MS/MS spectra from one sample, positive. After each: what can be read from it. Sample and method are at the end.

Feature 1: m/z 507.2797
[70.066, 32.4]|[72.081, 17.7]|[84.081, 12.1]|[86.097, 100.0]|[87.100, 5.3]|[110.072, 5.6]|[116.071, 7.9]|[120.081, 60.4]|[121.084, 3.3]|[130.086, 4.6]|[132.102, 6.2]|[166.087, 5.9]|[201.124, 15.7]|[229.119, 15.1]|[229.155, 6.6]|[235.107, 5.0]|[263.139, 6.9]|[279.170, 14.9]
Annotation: Likely formula C25H38N4O7 ([M+H]+, ion C25H39N4O7+). Likely class: Polypeptides. (p = 0.97). Elutes at 3.0 min.
Assigned peaks: 70.066: C4H8N+; 72.081: C4H10N+; 84.081: C5H10N+; 86.097: C5H12N+; 110.072: C5H8N3+; 116.071: C5H10NO2+; 130.086: C6H12NO2+; 132.102: C6H14NO2+; 166.087: C9H12NO2+; 201.124: C9H17N2O3+; 229.119: C10H17N2O4+; 229.155: C11H21N2O3+; 235.107: C12H15N2O3+; 263.139: C14H19N2O3+; 279.170: C15H23N2O3+

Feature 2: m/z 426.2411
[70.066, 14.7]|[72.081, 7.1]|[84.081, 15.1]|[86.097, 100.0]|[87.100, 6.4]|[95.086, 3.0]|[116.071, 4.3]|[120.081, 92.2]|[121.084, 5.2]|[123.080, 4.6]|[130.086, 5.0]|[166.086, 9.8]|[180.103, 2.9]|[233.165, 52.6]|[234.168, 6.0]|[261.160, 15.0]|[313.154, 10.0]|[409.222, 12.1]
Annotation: Likely formula C24H31N3O4 ([M+H]+, ion C24H32N3O4+). Likely class: Polypeptides. (p = 0.99). Elutes at 3.0 min.
Candidates for C24H31N3O4 [M+H]+, with the chance of each: Ile-Phe-Phe, CCC(C)C(N)C(=O)NC(Cc1ccccc1)C(=O)NC(Cc1ccccc1)C(=O)O 44%; Leu-Phe-Phe, CC(C)CC(N)C(=O)NC(Cc1ccccc1)C(=O)NC(Cc1ccccc1)C(=O)O 9%; not listed 47%
Assigned peaks: 70.066: C4H8N+; 72.081: C4H10N+; 84.081: C5H10N+; 86.097: C5H12N+; 116.071: C5H10NO2+; 123.080: C8H11O+; 130.086: C6H12NO2+; 166.086: C9H12NO2+; 233.165: C14H21N2O+; 261.160: C15H21N2O2+; 313.154: C18H21N2O3+

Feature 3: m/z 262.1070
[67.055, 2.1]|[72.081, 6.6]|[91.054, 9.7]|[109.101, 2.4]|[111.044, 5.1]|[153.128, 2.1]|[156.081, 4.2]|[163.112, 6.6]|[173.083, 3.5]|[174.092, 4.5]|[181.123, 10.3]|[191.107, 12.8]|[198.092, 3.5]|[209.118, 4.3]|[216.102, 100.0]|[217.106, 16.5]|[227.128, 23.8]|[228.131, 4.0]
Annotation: Likely formula C14H15NO4 ([M+H]+, ion C14H16NO4+). (p = 0.95). Elutes at 3.0 min.
Assigned peaks: 72.081: C4H10N+; 91.054: C7H7+; 111.044: C6H7O2+; 156.081: C11H10N+; 163.112: C11H15O+ (loss of C3HNO3); 174.092: C11H12NO+ (loss of C3H4O3); 191.107: C12H15O2+ (loss of C2HNO2); 216.102: C13H14NO2+ (loss of CH2O2)

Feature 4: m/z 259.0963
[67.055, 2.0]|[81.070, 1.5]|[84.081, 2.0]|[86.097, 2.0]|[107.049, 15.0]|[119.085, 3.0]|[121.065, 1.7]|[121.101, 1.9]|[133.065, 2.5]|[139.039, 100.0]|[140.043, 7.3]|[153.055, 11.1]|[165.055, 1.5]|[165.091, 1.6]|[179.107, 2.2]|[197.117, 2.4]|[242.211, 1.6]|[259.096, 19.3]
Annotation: Likely formula C15H14O4 ([M+H]+, ion C15H15O4+). (p = 0.89). Elutes at 3.0 min.
Candidates for C15H14O4 [M+H]+, with the chance of each: Apigeniflavan, Oc1ccc(C2CCc3c(O)cc(O)cc3O2)cc1 13%; 5'-Hydroxyequol, Oc1ccc(C2COc3cc(O)cc(O)c3C2)cc1 11%; not listed 76%
Assigned peaks: 107.049: C7H7O+; 139.039: C7H7O3+; 153.055: C8H9O3+; 259.096: C15H15O4+ (precursor)

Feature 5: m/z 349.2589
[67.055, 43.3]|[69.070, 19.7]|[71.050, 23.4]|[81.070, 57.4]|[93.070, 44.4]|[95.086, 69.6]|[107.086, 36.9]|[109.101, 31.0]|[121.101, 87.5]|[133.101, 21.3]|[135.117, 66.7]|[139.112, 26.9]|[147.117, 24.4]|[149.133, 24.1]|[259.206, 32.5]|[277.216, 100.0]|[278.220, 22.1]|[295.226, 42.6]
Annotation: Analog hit: FA 18:1;O2 | [M+H]+ | delta +34.0055 | +H2O2. That gives C18H36O6 ([M+H]+). The link is tentative. Elutes at 3.0 min.
Assigned peaks: 67.055: C5H7+; 69.070: C5H9+; 71.050: C4H7O+; 81.070: C6H9+; 93.070: C7H9+; 95.086: C7H11+; 107.086: C8H11+; 109.101: C8H13+; 121.101: C9H13+; 135.117: C10H15+; 139.112: C9H15O+; 147.117: C11H15+; 149.133: C11H17+; 295.226: C18H31O3+ (loss of 3 H2O)

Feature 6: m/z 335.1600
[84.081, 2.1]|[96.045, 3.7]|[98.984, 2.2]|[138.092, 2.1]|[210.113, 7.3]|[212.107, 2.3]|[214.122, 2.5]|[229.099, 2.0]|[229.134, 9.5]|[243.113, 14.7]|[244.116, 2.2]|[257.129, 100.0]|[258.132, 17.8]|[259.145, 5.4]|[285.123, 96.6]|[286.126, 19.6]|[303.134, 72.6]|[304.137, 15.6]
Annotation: Likely formula C17H22N2O5 ([M+H]+, ion C17H23N2O5+). (p = 0.99). Elutes at 3.1 min.
Assigned peaks: 210.113: C11H16NO3+; 229.134: C14H17N2O+; 243.113: C14H15N2O2+ (loss of C3H8O3); 257.129: C15H17N2O2+ (loss of C2H6O3); 259.145: C15H19N2O2+ (loss of C2H4O3); 285.123: C16H17N2O3+ (loss of CH6O2); 303.134: C16H19N2O4+ (loss of CH4O)

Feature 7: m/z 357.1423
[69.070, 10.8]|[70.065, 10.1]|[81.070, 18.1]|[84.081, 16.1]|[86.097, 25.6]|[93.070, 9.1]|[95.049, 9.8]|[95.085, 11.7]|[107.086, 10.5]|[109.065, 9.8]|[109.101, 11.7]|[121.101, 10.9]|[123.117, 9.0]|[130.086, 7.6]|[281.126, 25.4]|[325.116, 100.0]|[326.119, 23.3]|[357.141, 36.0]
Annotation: Likely formula C17H22N2O5 ([M+Na]+, ion C17H22N2NaO5+). Another ion of the same compound would help confirm this. (p = 0.92). Elutes at 3.1 min.
Assigned peaks: 69.070: C5H9+; 70.065: C4H8N+; 81.070: C6H9+; 84.081: C5H10N+; 86.097: C5H12N+; 93.070: C7H9+; 95.049: C6H7O+; 95.085: C7H11+; 107.086: C8H11+; 109.065: C7H9O+; 109.101: C8H13+; 121.101: C9H13+; 123.117: C9H15+; 130.086: C6H12NO2+; 281.126: C15H18N2NaO2+ (loss of C2H4O3); 325.116: C16H18N2NaO4+ (loss of CH4O); 357.141: C17H22N2NaO5+ (precursor)

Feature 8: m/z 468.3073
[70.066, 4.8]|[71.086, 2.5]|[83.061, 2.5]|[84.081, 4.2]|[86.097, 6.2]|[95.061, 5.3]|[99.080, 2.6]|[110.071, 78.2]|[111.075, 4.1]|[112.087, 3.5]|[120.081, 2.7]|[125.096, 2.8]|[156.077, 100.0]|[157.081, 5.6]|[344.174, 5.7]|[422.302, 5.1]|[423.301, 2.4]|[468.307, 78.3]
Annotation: Likely formula C24H41N3O6 ([M+H]+, ion C24H42N3O6+). Likely class: Carboxylic acids and derivatives. (p = 0.94). Elutes at 3.1 min.
Assigned peaks: 70.066: C4H8N+; 84.081: C5H10N+; 86.097: C5H12N+; 95.061: C5H7N2+; 110.071: C5H8N3+; 156.077: C6H10N3O2+; 422.302: C23H40N3O4+ (loss of CH2O2); 468.307: C24H42N3O6+ (precursor)

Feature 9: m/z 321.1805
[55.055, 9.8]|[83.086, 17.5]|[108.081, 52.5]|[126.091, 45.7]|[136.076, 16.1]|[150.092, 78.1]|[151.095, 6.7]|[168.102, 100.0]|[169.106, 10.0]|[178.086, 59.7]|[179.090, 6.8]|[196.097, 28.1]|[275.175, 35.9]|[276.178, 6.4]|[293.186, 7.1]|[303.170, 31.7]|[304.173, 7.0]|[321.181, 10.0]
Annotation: Likely formula C17H24N2O4 ([M+H]+, ion C17H25N2O4+). (p = 0.92). Elutes at 3.1 min.
Assigned peaks: 55.055: C4H7+; 83.086: C6H11+; 108.081: C7H10N+; 126.091: C7H12NO+; 136.076: C8H10NO+; 150.092: C9H12NO+; 168.102: C9H14NO2+; 178.086: C10H12NO2+; 196.097: C10H14NO3+; 275.175: C16H23N2O2+ (loss of CH2O2); 293.186: C16H25N2O3+ (loss of CO); 303.170: C17H23N2O3+ (loss of H2O); 321.181: C17H25N2O4+ (precursor)

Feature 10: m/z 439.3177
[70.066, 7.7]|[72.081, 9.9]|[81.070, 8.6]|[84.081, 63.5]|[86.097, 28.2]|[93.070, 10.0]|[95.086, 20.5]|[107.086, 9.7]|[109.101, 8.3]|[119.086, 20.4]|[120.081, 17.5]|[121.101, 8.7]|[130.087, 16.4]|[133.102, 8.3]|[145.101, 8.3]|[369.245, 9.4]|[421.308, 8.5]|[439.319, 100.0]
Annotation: Ion formula C24H43N2O5+; adduct and structure open. (p = 1.00). Elutes at 3.3 min.
Assigned peaks: 70.066: C4H8N+; 72.081: C4H10N+; 81.070: C6H9+; 84.081: C5H10N+; 86.097: C5H12N+; 93.070: C7H9+; 95.086: C7H11+; 107.086: C8H11+; 109.101: C8H13+; 119.086: C9H11+; 121.101: C9H13+; 130.087: C6H12NO2+; 133.102: C10H13+; 145.101: C11H13+; 421.308: C24H41N2O4+ (loss of H2O); 439.319: C24H43N2O5+ (precursor)

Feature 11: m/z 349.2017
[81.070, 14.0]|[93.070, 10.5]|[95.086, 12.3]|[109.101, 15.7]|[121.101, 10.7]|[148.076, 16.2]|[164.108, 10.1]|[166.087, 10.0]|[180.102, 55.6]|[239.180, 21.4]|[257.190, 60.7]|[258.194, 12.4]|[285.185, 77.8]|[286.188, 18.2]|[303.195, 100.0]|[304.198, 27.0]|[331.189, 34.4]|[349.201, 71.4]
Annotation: Likely formula C20H28O5 ([M+H]+, ion C20H29O5+). (p = 0.98). Elutes at 3.3 min.
Candidates for C20H28O5 [M+H]+, with the chance of each: Gibberellin A53, C=C1CC23CC1(O)CCC2C1(C)CCCC(C)(C(=O)O)C1C3C(=O)O 9%; C=C1CC23CC1CCC2C1(CO)CCCC(C)(C(=O)O)C1C3C(=O)O 7%; C=C1CC2(C=O)CC1CCC2C1(C)CCCC(C)(C(=O)O)C1C(=O)O 3%; not listed 81%
Assigned peaks: 81.070: C6H9+; 93.070: C7H9+; 95.086: C7H11+; 109.101: C8H13+; 121.101: C9H13+; 239.180: C18H23+; 257.190: C18H25O+ (loss of C2H4O4); 285.185: C19H25O2+ (loss of CH2O2 + H2O); 303.195: C19H27O3+ (loss of CH2O2); 331.189: C20H27O4+ (loss of H2O); 349.201: C20H29O5+ (precursor)

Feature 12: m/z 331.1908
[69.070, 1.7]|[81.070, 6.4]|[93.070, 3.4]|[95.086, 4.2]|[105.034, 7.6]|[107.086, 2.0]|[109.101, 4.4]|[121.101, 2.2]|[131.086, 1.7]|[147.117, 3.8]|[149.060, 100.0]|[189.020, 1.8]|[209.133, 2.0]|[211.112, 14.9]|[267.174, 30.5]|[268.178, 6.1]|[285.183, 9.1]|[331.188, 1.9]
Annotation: Ion formula C20H27O4+; adduct and structure open. (p = 0.99). Elutes at 3.4 min.
Assigned peaks: 81.070: C6H9+; 95.086: C7H11+; 105.034: C7H5O+; 109.101: C8H13+; 149.060: C9H9O2+; 211.112: C15H15O+; 267.174: C19H23O+ (loss of CH2O2 + H2O); 331.188: C20H27O4+ (precursor)

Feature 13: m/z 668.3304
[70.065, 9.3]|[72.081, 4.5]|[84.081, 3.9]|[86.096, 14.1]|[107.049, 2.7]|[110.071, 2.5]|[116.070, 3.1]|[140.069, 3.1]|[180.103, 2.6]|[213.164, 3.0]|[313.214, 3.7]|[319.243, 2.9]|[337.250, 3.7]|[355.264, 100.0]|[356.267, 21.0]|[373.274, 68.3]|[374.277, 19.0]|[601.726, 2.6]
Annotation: Likely formula C30H50O13S ([M+NH4]+, ion C30H54NO13S+). Likely class: Steroids and steroid derivatives. (p = 0.95). Elutes at 3.5 min.
Assigned peaks: 355.264: C24H35O2+; 373.274: C24H37O3+

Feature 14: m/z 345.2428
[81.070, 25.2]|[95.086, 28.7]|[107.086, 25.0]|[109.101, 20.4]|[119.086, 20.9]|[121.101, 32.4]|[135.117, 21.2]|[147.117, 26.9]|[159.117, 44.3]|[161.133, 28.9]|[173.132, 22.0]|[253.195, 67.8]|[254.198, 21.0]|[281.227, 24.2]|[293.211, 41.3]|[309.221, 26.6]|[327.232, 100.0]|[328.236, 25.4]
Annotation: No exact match. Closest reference: Deoxycholic acid, CC(CCC(=O)O)C1CCC2C3CCC4CC(O)CCC4(C)C3CC(O)C12C ([M+H-H2O]+ 375.2894), shifted by -30.0470 (-C2H6). That gives C22H33O3+. The link is tentative. Elutes at 3.5 min.
Assigned peaks: 81.070: C6H9+; 95.086: C7H11+; 107.086: C8H11+; 109.101: C8H13+; 119.086: C9H11+; 121.101: C9H13+; 135.117: C10H15+; 147.117: C11H15+; 159.117: C12H15+; 161.133: C12H17+; 173.132: C13H17+; 281.227: C21H29+ (loss of CH2O2 + H2O); 309.221: C22H29O+ (loss of 2 H2O); 327.232: C22H31O2+ (loss of H2O)

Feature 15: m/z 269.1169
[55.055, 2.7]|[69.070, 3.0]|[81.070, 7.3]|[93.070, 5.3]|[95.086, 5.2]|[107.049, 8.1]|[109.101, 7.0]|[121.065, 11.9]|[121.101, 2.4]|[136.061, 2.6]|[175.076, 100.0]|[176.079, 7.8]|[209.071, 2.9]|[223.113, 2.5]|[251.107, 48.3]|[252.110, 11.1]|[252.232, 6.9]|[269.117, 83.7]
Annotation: Ion formula C17H17O3+; adduct and structure open. (p = 1.00). Elutes at 3.5 min.
Assigned peaks: 81.070: C6H9+; 93.070: C7H9+; 95.086: C7H11+; 107.049: C7H7O+; 121.065: C8H9O+; 175.076: C11H11O2+ (loss of C6H6O); 251.107: C17H15O2+ (loss of H2O); 269.117: C17H17O3+ (precursor)

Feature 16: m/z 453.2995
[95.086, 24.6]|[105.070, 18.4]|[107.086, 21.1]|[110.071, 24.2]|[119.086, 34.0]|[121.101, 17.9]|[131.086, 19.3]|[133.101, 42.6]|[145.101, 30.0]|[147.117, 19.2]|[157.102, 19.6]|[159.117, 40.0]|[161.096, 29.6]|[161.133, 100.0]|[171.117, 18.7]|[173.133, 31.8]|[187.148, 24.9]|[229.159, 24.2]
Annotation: Ion formula C29H41O4+; adduct and structure open. (p = 0.92). Elutes at 3.6 min.
Assigned peaks: 95.086: C7H11+; 105.070: C8H9+; 107.086: C8H11+; 119.086: C9H11+; 121.101: C9H13+; 131.086: C10H11+; 133.101: C10H13+; 145.101: C11H13+; 147.117: C11H15+; 157.102: C12H13+; 159.117: C12H15+; 161.096: C11H13O+; 161.133: C12H17+; 171.117: C13H15+; 173.133: C13H17+; 187.148: C14H19+; 229.159: C16H21O+

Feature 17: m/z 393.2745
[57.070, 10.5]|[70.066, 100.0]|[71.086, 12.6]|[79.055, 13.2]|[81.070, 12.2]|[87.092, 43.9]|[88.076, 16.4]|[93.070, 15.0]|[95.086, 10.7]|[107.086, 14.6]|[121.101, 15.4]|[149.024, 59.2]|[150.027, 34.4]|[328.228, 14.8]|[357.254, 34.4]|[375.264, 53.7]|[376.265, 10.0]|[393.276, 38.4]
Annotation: Best ion formula, uncertain: C22H37N2O4+. (p = 0.80). Elutes at 3.6 min.
Assigned peaks: 57.070: C4H9+; 70.066: C4H8N+; 71.086: C5H11+; 79.055: C6H7+; 81.070: C6H9+; 87.092: C4H11N2+; 88.076: C4H10NO+; 93.070: C7H9+; 95.086: C7H11+; 107.086: C8H11+; 121.101: C9H13+; 149.024: C8H5O3+; 328.228: C21H30NO2+ (loss of CH7NO2); 357.254: C22H33N2O2+ (loss of 2 H2O); 375.264: C22H35N2O3+ (loss of H2O); 393.276: C22H37N2O4+ (precursor)

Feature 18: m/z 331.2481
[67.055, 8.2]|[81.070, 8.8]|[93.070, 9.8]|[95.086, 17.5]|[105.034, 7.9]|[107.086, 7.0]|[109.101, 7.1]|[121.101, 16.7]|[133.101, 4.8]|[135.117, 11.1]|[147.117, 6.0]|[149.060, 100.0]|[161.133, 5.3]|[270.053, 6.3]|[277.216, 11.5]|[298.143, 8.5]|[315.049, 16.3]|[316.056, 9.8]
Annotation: Likely formula C18H34O5 ([M+H]+, ion C18H35O5+). (p = 0.98). Elutes at 3.6 min.
Assigned peaks: 67.055: C5H7+; 81.070: C6H9+; 93.070: C7H9+; 95.086: C7H11+; 105.034: C7H5O+; 107.086: C8H11+; 109.101: C8H13+; 121.101: C9H13+; 133.101: C10H13+; 135.117: C10H15+; 147.117: C11H15+; 149.060: C9H9O2+; 161.133: C12H17+; 277.216: C18H29O2+ (loss of 3 H2O)

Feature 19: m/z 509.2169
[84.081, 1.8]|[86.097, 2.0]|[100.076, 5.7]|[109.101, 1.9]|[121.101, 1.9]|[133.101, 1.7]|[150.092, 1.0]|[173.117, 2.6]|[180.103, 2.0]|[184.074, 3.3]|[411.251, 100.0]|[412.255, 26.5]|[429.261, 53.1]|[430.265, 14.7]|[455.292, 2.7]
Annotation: Likely formula C24H38O8S ([M+Na]+, ion C24H38NaO8S+). Likely class: Steroids and steroid derivatives. (p = 0.99). Elutes at 3.6 min.
Candidates for C24H38O8S [M+Na]+, with the chance of each: CC(CCC(=O)O)C1CCC2C3C(O)CC4CC(OS(=O)(=O)O)CCC4(C)C3CC(=O)C12C (in silico) 13%; CC(CCC(=O)O)C1CCC2C3C(OS(=O)(=O)O)CC4CC(=O)CCC4(C)C3CC(O)C12C 13%; CC(CCC(=O)O)C1CCC2C3C(=O)CC4CC(O)CCC4(C)C3CC(OS(=O)(=O)O)C12C (in silico) 3%; not listed 71%
Assigned peaks: 411.251: C24H36NaO4+ (loss of H2O4S); 429.261: C24H38NaO5+ (loss of SO3)

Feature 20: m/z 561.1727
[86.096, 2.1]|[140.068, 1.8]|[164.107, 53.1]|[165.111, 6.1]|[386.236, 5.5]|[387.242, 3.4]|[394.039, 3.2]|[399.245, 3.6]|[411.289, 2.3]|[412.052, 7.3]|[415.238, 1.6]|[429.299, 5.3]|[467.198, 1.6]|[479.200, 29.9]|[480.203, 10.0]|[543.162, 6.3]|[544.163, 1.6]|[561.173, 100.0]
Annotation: Ion formula C27H33N2O7S2+; adduct and structure open. Likely class: Benzene and substituted derivatives. (p = 0.95). Elutes at 3.7 min.
Candidates for C27H33N2O7S2 [M]+, with the chance of each: patent blue V, CCN(CC)c1ccc(C(=C2C=CC(=[N+](CC)CC)C=C2)c2cc(O)c(S(=O)(=O)O)cc2S(=O)(=O)O)cc1 23%; not listed 77%
Assigned peaks: 164.107: C10H14NO+; 412.052: C17H18NO7S2+; 479.200: C27H31N2O4S+ (loss of H2O3S); 543.162: C27H31N2O6S2+ (loss of H2O); 561.173: C27H33N2O7S2+ (precursor)

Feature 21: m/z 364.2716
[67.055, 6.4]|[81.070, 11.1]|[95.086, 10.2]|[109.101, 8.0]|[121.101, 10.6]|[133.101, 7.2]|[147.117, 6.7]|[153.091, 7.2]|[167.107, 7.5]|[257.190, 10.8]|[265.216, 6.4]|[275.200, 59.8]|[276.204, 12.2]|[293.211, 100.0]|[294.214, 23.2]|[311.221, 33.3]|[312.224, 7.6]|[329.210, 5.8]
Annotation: Likely formula C18H34O6 ([M+NH4]+, ion C18H38NO6+). Likely class: Fatty Acyls. (p = 0.99). Elutes at 3.7 min.
Candidates for C18H34O6 [M+NH4]+, with the chance of each: Phloionic acid, O=C(O)CCCCCCCC(O)C(O)CCCCCCCC(=O)O 30%; not listed 70%
Assigned peaks: 67.055: C5H7+; 81.070: C6H9+; 95.086: C7H11+; 109.101: C8H13+; 121.101: C9H13+; 133.101: C10H13+; 147.117: C11H15+; 153.091: C9H13O2+; 167.107: C10H15O2+; 265.216: C17H29O2+ (loss of CH9NO4); 275.200: C18H27O2+ (loss of H11NO4); 293.211: C18H29O3+ (loss of H9NO3); 311.221: C18H31O4+ (loss of 2 H2O + NH3)

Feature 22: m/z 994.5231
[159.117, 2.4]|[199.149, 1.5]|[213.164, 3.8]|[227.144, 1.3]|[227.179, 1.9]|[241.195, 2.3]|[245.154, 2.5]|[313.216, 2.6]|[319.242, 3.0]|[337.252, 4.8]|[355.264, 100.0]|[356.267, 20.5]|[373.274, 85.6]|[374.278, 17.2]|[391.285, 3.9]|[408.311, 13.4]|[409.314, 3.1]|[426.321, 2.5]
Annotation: Ion formula C48H84NO16S2+; adduct and structure open. Another ion of the same compound would help confirm this. (p = 0.97). Elutes at 3.7 min.
Assigned peaks: 337.252: C24H33O+; 355.264: C24H35O2+; 373.274: C24H37O3+; 408.311: C24H42NO4+

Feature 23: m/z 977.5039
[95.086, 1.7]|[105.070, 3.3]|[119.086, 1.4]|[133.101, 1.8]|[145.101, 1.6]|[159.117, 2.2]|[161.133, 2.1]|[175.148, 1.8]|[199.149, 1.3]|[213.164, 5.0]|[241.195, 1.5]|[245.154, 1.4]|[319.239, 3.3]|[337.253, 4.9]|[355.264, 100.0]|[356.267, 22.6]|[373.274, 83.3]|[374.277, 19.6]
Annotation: Ion formula C48H81O16S2+; adduct and structure open. Likely class: Steroids and steroid derivatives. (p = 1.00). Elutes at 3.7 min.
Candidates for C24H40O8S [2M+H]+, with the chance of each: Cholic acid 3-sulfate, CC(CCC(=O)O)C1CCC2C3C(O)CC4CC(OS(=O)(=O)O)CCC4(C)C3CC(O)C12C 13%; not listed 87%
Assigned peaks: 213.164: C16H21+; 337.253: C24H33O+; 355.264: C24H35O2+; 373.274: C24H37O3+

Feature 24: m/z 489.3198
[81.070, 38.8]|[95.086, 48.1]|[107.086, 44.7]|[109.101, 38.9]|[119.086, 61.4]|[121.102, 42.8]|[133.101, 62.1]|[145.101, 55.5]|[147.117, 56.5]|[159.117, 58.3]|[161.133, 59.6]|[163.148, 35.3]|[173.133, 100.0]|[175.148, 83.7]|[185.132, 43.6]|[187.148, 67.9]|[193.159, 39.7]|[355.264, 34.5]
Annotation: Likely formula C29H44O6 ([M+H]+, ion C29H45O6+). (p = 0.78). Elutes at 3.7 min.
Candidates for C29H44O6 [M+H]+, with the chance of each: CC1(C)CCC2(C(=O)O)CCC3=C(CCC4C3(C)CCC3C4(C)CC(O)C(O)C3(C)C(=O)O)C2C1 28%; not listed 72%
Assigned peaks: 81.070: C6H9+; 95.086: C7H11+; 107.086: C8H11+; 109.101: C8H13+; 119.086: C9H11+; 121.102: C9H13+; 133.101: C10H13+; 145.101: C11H13+; 147.117: C11H15+; 159.117: C12H15+; 161.133: C12H17+; 163.148: C12H19+; 173.133: C13H17+; 175.148: C13H19+; 185.132: C14H17+; 187.148: C14H19+; 193.159: C13H21O+; 355.264: C24H35O2+

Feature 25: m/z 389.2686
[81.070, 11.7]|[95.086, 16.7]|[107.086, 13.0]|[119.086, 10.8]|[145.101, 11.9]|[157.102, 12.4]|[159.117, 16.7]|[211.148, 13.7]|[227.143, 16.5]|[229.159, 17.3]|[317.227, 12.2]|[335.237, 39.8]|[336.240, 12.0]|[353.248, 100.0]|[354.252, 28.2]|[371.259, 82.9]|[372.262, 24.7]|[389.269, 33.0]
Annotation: Putatively 3alpha,6beta,7beta,12alpha-Tetrahydroxy-5beta-cholan-24-oic Acid (C24H40O6, [M+H-2H2O]+): CC(CCC(=O)O)C1CCC2C3C(O)C(O)C4CC(O)CCC4(C)C3CC(O)C12C. Class: Lipids and lipid-like molecules > Steroids and steroid derivatives. Elutes at 3.7 min.
Assigned peaks: 95.086: C7H11+; 107.086: C8H11+; 119.086: C9H11+; 145.101: C11H13+; 157.102: C12H13+; 159.117: C12H15+; 211.148: C16H19+; 227.143: C16H19O+; 229.159: C16H21O+; 317.227: C24H29+ (loss of H8O4); 335.237: C24H31O+ (loss of 3 H2O); 353.248: C24H33O2+ (loss of 2 H2O); 371.259: C24H35O3+ (loss of H2O); 389.269: C24H37O4+ (precursor)

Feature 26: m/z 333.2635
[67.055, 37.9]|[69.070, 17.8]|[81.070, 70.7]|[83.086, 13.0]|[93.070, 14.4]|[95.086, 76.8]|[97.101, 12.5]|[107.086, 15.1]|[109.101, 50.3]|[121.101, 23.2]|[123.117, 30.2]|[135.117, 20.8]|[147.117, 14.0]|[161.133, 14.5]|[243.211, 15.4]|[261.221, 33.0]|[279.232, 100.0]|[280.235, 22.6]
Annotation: Likely formula C18H36O5 ([M+H]+, ion C18H37O5+). Likely class: Fatty Acyls. (p = 0.97). Elutes at 3.7 min.
Candidates for C18H36O5 [M+H]+, with the chance of each: CCCCCC(O)C(O)CC(O)CCCCCCCCC(=O)O (in silico) 5%; 9,10,13-trihydroxystearic acid, CCCCCC(O)CCC(O)C(O)CCCCCCCC(=O)O 4%; 9,12,13-trihydroxyoctadecanoic acid, CCCCCC(O)C(O)CCC(O)CCCCCCCC(=O)O (in silico) 3%; not listed 88%
Assigned peaks: 67.055: C5H7+; 69.070: C5H9+; 81.070: C6H9+; 83.086: C6H11+; 93.070: C7H9+; 95.086: C7H11+; 97.101: C7H13+; 107.086: C8H11+; 109.101: C8H13+; 121.101: C9H13+; 123.117: C9H15+; 135.117: C10H15+; 147.117: C11H15+; 161.133: C12H17+; 243.211: C18H27+ (loss of H10O5); 261.221: C18H29O+ (loss of H8O4); 279.232: C18H31O2+ (loss of 3 H2O)

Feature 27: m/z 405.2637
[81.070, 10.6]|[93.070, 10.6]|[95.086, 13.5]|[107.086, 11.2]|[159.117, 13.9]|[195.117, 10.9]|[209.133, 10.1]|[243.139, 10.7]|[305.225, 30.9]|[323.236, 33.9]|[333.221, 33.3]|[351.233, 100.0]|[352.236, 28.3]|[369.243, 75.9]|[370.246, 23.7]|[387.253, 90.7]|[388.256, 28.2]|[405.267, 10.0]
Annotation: Likely formula C24H36O5 ([M+H]+, ion C24H37O5+). Likely class: Steroids and steroid derivatives. (p = 0.84). Elutes at 3.8 min.
Candidates for C24H36O5 [M+H]+, with the chance of each: 12alpha-hydroxy-3,7-diketocholanic acid, CC(CCC(=O)O)C1CCC2C3C(=O)CC4CC(=O)CCC4(C)C3CC(O)C12C 15%; 3alpha,12alpha-Dihydroxy-6-oxo-5beta-chol-7-en-24-oic Acid, CC(CCC(=O)O)C1CCC2C3=CC(=O)C4CC(O)CCC4(C)C3CC(O)C21C 9%; 6,7-diketolithocholic acid, CC(CCC(=O)O)C1CCC2C3C(=O)C(=O)C4CC(O)CCC4(C)C3CCC12C 4%; 3alpha-Hydroxy-1,7-dioxo-5beta-cholan-24-oic Acid, CC(CCC(=O)O)C1CCC2C3C(=O)CC4CC(O)CC(=O)C4(C)C3CCC12C 4%; 2beta,3beta-Dihydroxy-6-oxo-5alpha-chol-7-en-24-oic acid, CC(CCC(=O)O)C1CCC2C3=CC(=O)C4CC(O)C(O)CC4(C)C3CCC21C 3%; not listed 65%
Assigned peaks: 81.070: C6H9+; 93.070: C7H9+; 95.086: C7H11+; 107.086: C8H11+; 159.117: C12H15+; 195.117: C15H15+; 209.133: C16H17+; 243.139: C16H19O2+; 305.225: C23H29+; 323.236: C23H31O+ (loss of CH6O4); 333.221: C24H29O+ (loss of H8O4); 351.233: C24H31O2+ (loss of 3 H2O); 369.243: C24H33O3+ (loss of 2 H2O); 387.253: C24H35O4+ (loss of H2O); 405.267: C24H37O5+ (precursor)

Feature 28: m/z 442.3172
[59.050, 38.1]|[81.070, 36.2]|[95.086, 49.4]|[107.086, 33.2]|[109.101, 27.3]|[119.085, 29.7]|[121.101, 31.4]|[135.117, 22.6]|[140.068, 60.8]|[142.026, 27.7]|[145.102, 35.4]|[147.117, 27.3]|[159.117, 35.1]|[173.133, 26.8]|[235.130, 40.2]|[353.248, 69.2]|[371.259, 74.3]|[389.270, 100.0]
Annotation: Ion formula C24H44NO6+; adduct and structure open. Another ion of the same compound would help confirm this. (p = 0.98). Elutes at 3.8 min.
Assigned peaks: 59.050: C3H7O+; 81.070: C6H9+; 95.086: C7H11+; 107.086: C8H11+; 109.101: C8H13+; 119.085: C9H11+; 121.101: C9H13+; 135.117: C10H15+; 142.026: C6H6O4+•; 145.102: C11H13+; 147.117: C11H15+; 159.117: C12H15+; 173.133: C13H17+; 353.248: C24H33O2+ (loss of H11NO4); 371.259: C24H35O3+ (loss of H9NO3); 389.270: C24H37O4+ (loss of 2 H2O + NH3)

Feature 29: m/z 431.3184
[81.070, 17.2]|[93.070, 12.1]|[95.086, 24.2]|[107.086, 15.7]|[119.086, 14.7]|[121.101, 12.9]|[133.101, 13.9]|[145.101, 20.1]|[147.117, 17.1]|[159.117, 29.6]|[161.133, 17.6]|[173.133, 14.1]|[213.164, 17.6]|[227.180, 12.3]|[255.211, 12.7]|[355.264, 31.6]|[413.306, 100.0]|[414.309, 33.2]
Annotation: [M+H-2H2O]+ of C27H46O6: CC(CCCC(CO)C(=O)O)C1CCC2C3C(O)CC4CC(O)CCC4(C)C3CC(O)C12C, or an isomer much like it. Likely class: Steroids and steroid derivatives. (p = 0.90). Elutes at 3.8 min.
Candidates for C27H46O6 [M+H-2H2O]+, with the chance of each: CC(CCCC(CO)C(=O)O)C1CCC2C3C(O)CC4CC(O)CCC4(C)C3CC(O)C12C 32%; CC(CCC(O)C(C)C(=O)O)C1CCC2C3C(O)CC4CC(O)CCC4(C)C3CC(O)C12C 7%; CC(CC(O)CC(C)C1CCC2C3C(O)CC4CC(O)CCC4(C)C3CC(O)C12C)C(=O)O 4%; not listed 57%
Assigned peaks: 81.070: C6H9+; 93.070: C7H9+; 95.086: C7H11+; 107.086: C8H11+; 119.086: C9H11+; 121.101: C9H13+; 133.101: C10H13+; 145.101: C11H13+; 147.117: C11H15+; 159.117: C12H15+; 161.133: C12H17+; 173.133: C13H17+; 213.164: C16H21+; 227.180: C17H23+; 255.211: C19H27+; 355.264: C24H35O2+ (loss of C3H8O2); 413.306: C27H41O3+ (loss of H2O)

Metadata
Species: Mus musculus
MS platform: QExactive
Study design: Male DBA/2J mice were treated chronically with paroxetine, an SSRI antidepressant, or vehicle for two weeks. Fecal pellets were collected after 1 and 2 weeks to test how the drug changes the fecal metabolome, especially bile acids.
Material: feces
Strain: DBA/2J
Time: 2 weeks
Title: Mouse Paroxetine administration
